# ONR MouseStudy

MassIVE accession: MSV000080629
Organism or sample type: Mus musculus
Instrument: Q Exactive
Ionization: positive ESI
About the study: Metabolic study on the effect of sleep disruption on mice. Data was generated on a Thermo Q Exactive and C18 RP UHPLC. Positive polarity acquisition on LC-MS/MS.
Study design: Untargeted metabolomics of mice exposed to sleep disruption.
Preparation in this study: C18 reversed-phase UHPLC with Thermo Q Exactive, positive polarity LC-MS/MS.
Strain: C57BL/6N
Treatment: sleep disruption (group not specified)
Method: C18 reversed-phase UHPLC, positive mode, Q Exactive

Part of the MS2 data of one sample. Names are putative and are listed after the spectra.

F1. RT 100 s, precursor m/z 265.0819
strong (>30%): 72.0811 221.0559 [C10H9N2O4+] 247.0712 [C12H11N2O4+] 265.0817 [C12H13N2O5+ (precursor)]
medium (5-30%): 84.0808 120.0808 [C8H10N+] 122.0713 160.0757 [C10H10NO+] 166.0863 [C9H12NO2+] 177.0660 [C9H9N2O2+] 219.0770 [C11H11N2O3+] 222.0593 248.0740
weak (<5%): 55.0548 [C4H7+] 70.0656 [C4H8N+] 73.0845 86.0966 116.0708 121.0843 133.0758 144.0475 191.0813 202.0855 203.0455 219.1131 220.0972 248.1285
F2. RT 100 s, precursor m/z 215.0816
strong (>30%): 169.0761 [C11H9N2+] 215.0818 [C12H11N2O2+ (precursor)]
medium (5-30%): 154.1226 170.0796 197.0705 [C12H9N2O+]
weak (<5%): 70.0655 84.0810 86.0966 107.0492 [C7H7O+] 109.1013 137.0966 154.0650 168.0808 172.1337
F3. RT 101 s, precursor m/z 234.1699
strong (>30%): 156.1384 [C9H18NO+] 174.1490 [C9H20NO2+] 216.1597 [C11H22NO3+] 234.1700 [C11H24NO4+ (precursor)]
medium (5-30%): 62.0605 [C2H8NO+] 69.0701 [C5H9+] 70.0654 [C4H8N+] 72.0447 [C3H6NO+] 72.0812 [C4H10N+] 84.0809 [C5H10N+] 86.0966 [C5H12N+] 93.0699 [C7H9+] 95.0854 [C7H11+] 107.0490 [C7H7O+] 112.1118 [C7H14N+] 132.0656 [C5H10NO3+] 153.0912 [C9H13O2+] 157.1420 175.1523 217.1621
weak (<5%): 57.0704 74.0604 84.9597 100.0757 [C5H10NO+] 105.0700 107.0853 114.0663 116.0706 118.0864 135.0803 149.1069 172.1693 [C10H22NO+] 179.1071 198.1486 210.9495
F4. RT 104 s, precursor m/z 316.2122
strong (>30%): 102.0914 [C5H12NO+] 316.2118 [C16H30NO5+ (precursor)]
medium (5-30%): 62.0606 [C2H8NO+] 70.0655 [C4H8N+] 72.0811 [C4H10N+] 81.0701 [C6H9+] 84.0809 [C5H10N+] 86.0966 [C5H12N+] 103.0947 116.0707 [C5H10NO2+] 121.0648 [C8H9O+] 123.1169 [C9H15+] 299.1020
weak (<5%): 114.0663 115.0389 [C5H7O3+] 124.1201 128.1071 [C7H14NO+] 130.0864 173.1286 195.0936 195.1109 199.1804
F5. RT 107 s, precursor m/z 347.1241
strong (>30%): 293.0918 [C17H13N2O3+] 301.1177 [C16H17N2O4+] 311.1024 [C17H15N2O4+] 329.1130 [C17H17N2O5+] 347.1240 [C17H19N2O6+ (precursor)]
medium (5-30%): 70.0655 [C4H8N+] 72.0811 [C4H10N+] 84.0809 [C5H10N+] 86.0965 [C5H12N+] 116.0709 [C5H10NO2+] 118.0864 [C5H12NO2+] 195.0918 [C13H11N2+] 211.0869 [C13H11N2O+] 222.0790 239.0816 [C14H11N2O2+] 240.0850 247.0854 [C16H11N2O+] 265.0978 [C16H13N2O2+] 275.0812 [C17H11N2O2+] 283.1071 [C16H15N2O3+] 294.0940 302.1208 312.1053 330.1156
weak (<5%): 84.0446 120.0808 130.0864 136.0618 188.0918 193.0756 206.0838 212.0896 219.0920 223.0857 [C14H11N2O+] 235.0869 241.0610
F6. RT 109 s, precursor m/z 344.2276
strong (>30%): 72.0811 89.0598 [C4H9O2+] 116.0707 133.0317 133.0859 268.0635 310.0736
medium (5-30%): 61.0111 70.0655 84.0445 84.0809 86.0965 120.0806 123.0439 [C7H7O2+] 130.0862 136.0756 148.0753 166.0502 177.1121 [C8H17O4+] 188.0708 201.1233 212.0742 214.1182 240.0688 242.0847 250.1070 267.0793 267.1342 282.0789 285.0904 292.0634 292.1170 327.2010 [C14H31O8+] 328.2040
weak (<5%): 118.0861 123.0795 [C8H11O+]
F7. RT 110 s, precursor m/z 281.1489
strong (>30%): 70.0654 [C4H8N+] 84.0809 [C5H10N+] 234.0769 281.1489 [C14H21N2O4+ (precursor)]
medium (5-30%): 56.0501 [C3H6N+] 69.0702 [C5H9+] 72.0811 [C4H10N+] 74.0238 [C2H4NO2+] 79.0544 [C6H7+] 81.0699 [C6H9+] 86.0964 [C5H12N+] 93.0702 [C7H9+] 95.0490 [C6H7O+] 95.0602 [C5H7N2+] 96.0445 [C5H6NO+] 105.0699 [C8H9+] 107.0492 [C7H7O+] 110.0713 114.0662 116.0705 [C5H10NO2+] 120.0809 [C8H10N+] 121.0648 [C8H9O+] 130.0864 [C6H12NO2+] 147.0919 [C9H11N2+] 157.1020 [C12H13+] 181.0975 [C9H13N2O2+] 192.0660 [C10H10NO3+] 217.1219 234.1490 235.1441 [C13H19N2O2+] 245.1181 262.1436 263.1271 264.1257
weak (<5%): 91.0544 [C7H7+] 123.0439 [C7H7O2+]
F8. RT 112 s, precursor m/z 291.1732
strong (>30%): 70.0655 [C4H8N+] 84.0809 [C5H10N+] 112.0869 132.0842 [C6H14NS+]
medium (5-30%): 98.0965 [C6H12N+] 133.0880 274.2010 291.1719 [C13H27N2O3S+ (precursor)]
weak (<5%): 61.0110 62.0606 71.0688 72.0811 86.0964 118.0863 256.1920
F9. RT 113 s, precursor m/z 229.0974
strong (>30%): 183.0917 [C12H11N2+] 229.0972 [C13H13N2O2+ (precursor)]
medium (5-30%): 184.0953
weak (<5%): 70.0655 [C4H8N+] 72.0811 84.0809 86.0965 105.0698 [C8H9+] 107.0493 116.0708 131.0491 135.0440 146.0599 165.0906 188.0707 [C11H10NO2+]
F10. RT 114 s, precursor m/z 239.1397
strong (>30%): 175.1231 [C11H15N2+] 194.1176 [C11H16NO2+] 221.1288 [C12H17N2O2+]
medium (5-30%): 82.0654 [C5H8N+] 84.0810 [C5H10N+] 126.0550 [C6H8NO2+] 130.0865 [C6H12NO2+] 148.1121 [C10H14N+] 176.1261 194.0810 [C10H12NO3+] 197.0923 [C9H13N2O3+] 211.1441 [C11H19N2O2+] 222.1150 222.1319 239.1398 [C12H19N2O3+ (precursor)]
weak (<5%): 56.9652 69.0702 70.0653 72.0809 86.0964 89.0598 94.0650 107.0488 134.0963 [C9H12N+] 137.0708 151.0863 155.0817 166.1223 179.0822 193.1328 [C11H17N2O+] 212.1472 221.0927
F11. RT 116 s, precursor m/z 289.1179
strong (>30%): 170.0965 [C12H12N+] 216.1021 [C13H14NO2+] 272.0910 [C15H14NO4+]
medium (5-30%): 70.0655 [C4H8N+] 72.0810 [C4H10N+] 84.0809 [C5H10N+] 86.0966 [C5H12N+] 109.1013 [C8H13+] 116.0705 [C5H10NO2+] 130.1227 137.0963 [C9H13O+] 144.0806 [C10H10N+] 146.0596 [C9H8NO+] 165.0912 [C10H13O2+] 168.0804 [C12H10N+] 171.1008 180.0810 [C13H10N+] 182.0961 [C13H12N+] 188.0706 [C11H10NO2+] 198.0906 [C13H12NO+] 210.0916 [C14H12NO+] 217.1055 226.0866 [C14H12NO2+] 227.0852 244.0080 245.0954 266.0332 272.1852 273.0961 289.1180 [C15H17N2O4+ (precursor)]
weak (<5%): 67.0546 [C5H7+] 69.0702 [C5H9+] 93.0698 [C7H9+] 120.0809 [C8H10N+] 130.0651 [C9H8N+] 235.1333
F12. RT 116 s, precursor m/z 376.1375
strong (>30%): 70.0654 [C4H8N+] 84.0809 [C5H10N+] 86.0965 [C5H12N+] 214.0477 [C9H10O6+•] 255.1019 [C16H15O3+] 295.0957 [C18H15O4+] 312.1217 [C18H18NO4+] 313.1043 330.1330 [C18H20NO5+] 376.1382 [C19H22NO7+ (precursor)]
medium (5-30%): 72.0810 [C4H10N+] 84.0445 [C4H6NO+] 86.0602 [C4H8NO+] 110.0710 114.0662 116.0707 [C5H10NO2+] 120.0807 [C8H10N+] 123.0439 [C7H7O2+] 126.0915 [C7H12NO+] 129.1019 130.0863 [C6H12NO2+] 137.0596 [C8H9O2+] 156.0776 184.0373 [C8H8O5+•] 204.0637 215.0511 243.0877 [C11H15O6+] 253.0864 [C16H13O3+] 281.0806 [C17H13O4+] 296.0986 297.1118 [C18H17O4+] 331.1333 341.1039 [C19H17O6+] 358.1319 359.1148 [C19H19O7+] 360.1151
F13. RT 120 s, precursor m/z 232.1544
strong (>30%): 72.0811 84.0809 86.0965 133.1012 135.1168 [C10H15+] 146.0601 192.0649 197.1174 [C11H17O3+]
medium (5-30%): 55.0548 [C4H7+] 69.0702 [C5H9+] 70.0655 79.0542 [C6H7+] 81.0702 [C6H9+] 83.0493 [C5H7O+] 84.0446 93.0698 [C7H9+] 95.0855 [C7H11+] 100.0394 101.0233 [C4H5O3+] 105.0696 [C8H9+] 107.0856 [C8H11+] 113.0596 [C6H9O2+] 131.0856 [C10H11+] 132.1021 137.0959 [C9H13O+] 148.0642 151.0753 [C9H11O2+] 159.1160 161.0959 [C11H13O+] 168.1017 [C9H14NO2+] 174.0554 179.1069 [C11H15O2+] 186.0915 186.1124 [C9H16NO3+] 188.0702 215.1065
F14. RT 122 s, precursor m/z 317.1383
strong (>30%): 123.0440 [C7H7O2+] 175.0754 [C11H11O2+] 299.1272 [C18H19O4+]
medium (5-30%): 114.0662 124.0473 125.0597 [C7H9O2+] 137.0597 [C8H9O2+] 149.0598 [C9H9O2+] 151.0754 [C9H11O2+] 163.0754 [C10H11O2+] 176.0789 189.0910 [C12H13O2+] 193.0860 [C11H13O3+] 300.1301
weak (<5%): 70.0655 81.0700 82.0654 84.0809 86.0966 105.0698 115.0697 133.0648 [C9H9O+] 150.0632 158.1176 161.0599 271.1072 281.1172
F15. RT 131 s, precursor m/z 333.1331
strong (>30%): 123.0440 [C7H7O2+] 149.0598 [C9H9O2+] 187.0754 [C12H11O2+] 279.1012 [C18H15O3+] 297.1115 [C18H17O4+]
medium (5-30%): 86.0965 145.0648 [C10H9O+] 150.0633 161.0598 [C10H9O2+] 173.1286 179.0704 [C10H11O3+] 205.0859 [C12H13O3+] 237.0911 [C16H13O2+] 251.1067 [C17H15O2+] 255.1014 [C16H15O3+] 280.1045 298.1149
weak (<5%): 70.0655 84.0809 116.0706 124.0471 159.0803 188.0792 206.0893 209.0961 [C15H13O+] 213.0912 223.1118 227.1066 [C15H15O2+] 261.0911
F16. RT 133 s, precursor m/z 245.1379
strong (>30%): 121.1012
medium (5-30%): 72.0811 119.0856 [C9H11+] 122.1045 146.1176 149.0962 [C10H13O+] 163.1119 [C11H15O+] 181.1223 [C11H17O2+] 191.1066 [C12H15O2+] 209.1168 [C12H17O3+] 227.1278 [C12H19O4+]
weak (<5%): 86.0965 131.0855 135.1168 145.1013 [C11H13+] 164.1152 167.1067 182.1263 192.1100 228.1314
F17. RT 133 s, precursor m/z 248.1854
strong (>30%): 135.1169 [C10H15+]
medium (5-30%): 133.1012 136.1203 149.1326 [C11H17+] 177.1275 [C12H17O+] 195.1381 [C12H19O2+] 213.1484 [C12H21O3+]
weak (<5%): 79.0544 93.0699 107.0855 121.1012 124.0870 125.0598 139.0755 159.1170 196.1416 231.1395
F18. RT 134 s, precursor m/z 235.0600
strong (>30%): 133.0649 [C9H9O+] 145.0648 [C10H9O+] 161.0598 [C10H9O2+] 189.0550 [C11H9O3+] 235.0601 [C12H11O5+ (precursor)]
medium (5-30%): 56.9653 84.0809 86.0965 97.1012 105.0699 [C8H9+] 107.0490 [C7H7O+] 107.0854 111.0440 [C6H7O2+] 117.0700 [C9H9+] 119.0856 [C9H11+] 123.0440 [C7H7O2+] 125.0960 131.0491 [C9H7O+] 134.0683 135.1169 146.0685 149.0598 [C9H9O2+] 155.0608 162.0632 163.0750 [C10H11O2+] 171.0441 [C11H7O2+] 173.0597 [C11H9O2+] 177.0547 [C10H9O3+] 185.0364 190.0579 194.0408 195.1381 199.0392 [C12H7O3+] 203.0462 205.0495 [C11H9O4+] 217.0498 [C12H9O4+]

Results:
F1 (265.0819): Ion formula C12H13N2O5+; adduct and structure open. (p = 0.91)
F2 (215.0816): C12H11N2O2+; most likely C12H10N2O2 as [M+H]+. No structure assigned. (p = 0.86).
Ranked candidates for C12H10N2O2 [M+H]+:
- 0.48 4,9-dihydro-3H-pyrido[3,4-b]indole-3-carboxylic acid, O=C(O)C1Cc2c([nH]c3ccccc23)C=N1
- 0.52 not listed
F3 (234.1699): C11H24NO4+; most likely C11H23NO4 as [M+H]+. No structure assigned. (p = 0.98).
Ranked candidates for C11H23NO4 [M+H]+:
- 0.11 CCCCCC(O)C(CC(=O)O)NCCO (in silico)
- 0.89 not listed
F4 (316.2122): C16H30NO5+; most likely C16H29NO5 as [M+H]+. No structure assigned. (p = 0.94).
Ranked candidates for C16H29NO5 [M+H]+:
- 0.10 COC(=O)CCC(=O)OCCN1C(C)(C)CC(O)CC1(C)C
- 0.04 CC1(C)CC(OC(=O)CCCC(=O)O)CC(C)(C)N1CCO (in silico)
- 0.04 COC(=O)CCC(=O)OC1CC(C)(C)N(CCO)C(C)(C)C1 (in silico)
- 0.82 not listed
F5 (347.1241): Tentative composition C17H19N2O6+.
Ranked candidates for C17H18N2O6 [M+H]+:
- 0.11 O=C(O)c1cc2c([nH]c3ccccc32)c(C(O)CC(O)C(O)CO)n1 (in silico)
- 0.89 not listed
F6 (344.2276): Ion formula C14H34NO8+; adduct and structure open.
F7 (281.1489): Tentative composition C14H21N2O4+.
F8 (291.1732): C13H27N2O3S+; most likely C13H26N2O3S as [M+H]+. No structure assigned. (p = 0.96)
F9 (229.0974): Tentative composition C13H13N2O2+.
Ranked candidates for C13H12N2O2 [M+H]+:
- 0.32 CC1=NC(C(=O)O)Cc2c1[nH]c1ccccc21
- 0.68 not listed
F10 (239.1397): C12H19N2O3+; most likely C12H18N2O3 as [M+H]+. No structure assigned. (p = 0.76)
F11 (289.1179): C15H17N2O4+; most likely C15H16N2O4 as [M+H]+. No structure assigned. (p = 0.96).
Ranked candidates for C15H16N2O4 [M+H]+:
- 0.41 O=C(O)CCC1NC(C(=O)O)Cc2c1[nH]c1ccccc21
- 0.04 O=C(O)CCC1(C(=O)O)NCCc2c1[nH]c1ccccc21
- 0.55 not listed
F12 (376.1375): Ion formula C19H22NO7+; adduct and structure open.
F13 (232.1544): Ion formula C11H22NO4+; adduct and structure open.
F14 (317.1383): Ion formula C18H21O5+; adduct and structure open.
F15 (333.1331): Ion formula C18H21O6+; adduct and structure open. (p = 1.00)
F16 (245.1379): C12H21O5+; most likely C12H20O5 as [M+H]+. No structure assigned.
F17 (248.1854): C12H26NO4+; most likely C12H22O4 as [M+NH4]+. No structure assigned. (p = 0.99)
F18 (235.0600): Formula only (level 4): C12H10O5, [M+H]+.
